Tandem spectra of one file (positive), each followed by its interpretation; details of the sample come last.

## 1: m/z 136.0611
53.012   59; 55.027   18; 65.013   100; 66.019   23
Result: Assigned ions: 65.013 C3HN2+, 53.012 C2HN2+. Ion formula C5H6N5+; adduct and structure open. Confidence 1.00. Observed at 0.5 min.

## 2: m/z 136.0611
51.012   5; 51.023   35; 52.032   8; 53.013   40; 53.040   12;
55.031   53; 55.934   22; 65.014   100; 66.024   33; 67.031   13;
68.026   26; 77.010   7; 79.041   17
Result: Main product ions: 65.014 C3HN2+, 53.013 C2HN2+. Ion formula C5H6N5+; adduct and structure open. Confidence 0.99. Observed at 0.6 min.

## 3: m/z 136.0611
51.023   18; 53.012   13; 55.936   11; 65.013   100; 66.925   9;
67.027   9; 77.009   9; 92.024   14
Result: Ion formula C5H6N5+; adduct and structure open. Confidence 1.00. Observed at 0.4 min.

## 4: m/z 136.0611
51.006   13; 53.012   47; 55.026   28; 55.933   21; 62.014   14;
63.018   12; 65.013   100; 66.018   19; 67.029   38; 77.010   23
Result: Ion formula C5H6N5+; adduct and structure open. Confidence 1.00. Observed at 0.4 min.

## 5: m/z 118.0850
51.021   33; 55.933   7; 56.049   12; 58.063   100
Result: Ion formula C5H12NO2+; adduct and structure open. Confidence 0.91. Observed at 0.2 min.

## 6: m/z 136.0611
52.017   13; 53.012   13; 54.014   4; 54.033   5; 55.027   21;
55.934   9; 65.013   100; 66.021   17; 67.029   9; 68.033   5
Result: Ion formula C5H6N5+; adduct and structure open. Confidence 1.00. Observed at 0.6 min.

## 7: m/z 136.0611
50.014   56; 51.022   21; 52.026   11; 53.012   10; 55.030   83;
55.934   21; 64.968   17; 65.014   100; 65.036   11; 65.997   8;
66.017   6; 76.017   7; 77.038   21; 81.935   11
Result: Ion formula C5H6N5+; adduct and structure open. Confidence 1.00. Observed at 0.5 min.

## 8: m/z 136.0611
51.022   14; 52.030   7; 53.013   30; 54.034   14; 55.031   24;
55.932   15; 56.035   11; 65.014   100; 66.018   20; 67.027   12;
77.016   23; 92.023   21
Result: Tentative: Adenine (C5H5N5, [M+H]+), [nH]1cnc(N)c2ncnc1-2, or a close isomer. Belongs to Organoheterocyclic compounds > Imidazopyrimidines. Observed at 0.6 min.

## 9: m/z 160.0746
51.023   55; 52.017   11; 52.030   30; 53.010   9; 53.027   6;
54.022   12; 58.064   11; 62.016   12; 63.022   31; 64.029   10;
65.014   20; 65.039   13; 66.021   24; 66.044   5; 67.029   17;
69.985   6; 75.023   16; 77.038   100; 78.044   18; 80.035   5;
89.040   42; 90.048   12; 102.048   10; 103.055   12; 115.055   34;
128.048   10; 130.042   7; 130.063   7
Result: Likely formula C10H9NO ([M+H]+, ion C10H10NO+). Confidence 0.92. Observed at 0.6 min.

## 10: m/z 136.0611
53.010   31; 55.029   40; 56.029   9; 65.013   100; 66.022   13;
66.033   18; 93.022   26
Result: Ion formula C5H6N5+; adduct and structure open. Confidence 1.00. Observed at 0.4 min.

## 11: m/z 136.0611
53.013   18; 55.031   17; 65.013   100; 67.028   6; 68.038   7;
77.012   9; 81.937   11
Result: Main product ions: 65.013 C3HN2+, 53.013 C2HN2+. Ion formula C5H6N5+; adduct and structure open. Confidence 1.00. Observed at 0.4 min.

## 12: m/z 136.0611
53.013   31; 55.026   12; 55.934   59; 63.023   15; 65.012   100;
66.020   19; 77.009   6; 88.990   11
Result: Ion formula C5H6N5+; adduct and structure open. Confidence 1.00. Observed at 0.5 min.

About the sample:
Source: Antarctic bacteria
Acquired on: Agilent QTOF
Project: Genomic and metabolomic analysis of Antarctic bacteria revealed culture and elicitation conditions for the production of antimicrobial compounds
Tags: Metabolome, Antarctic, Bacteria
Repository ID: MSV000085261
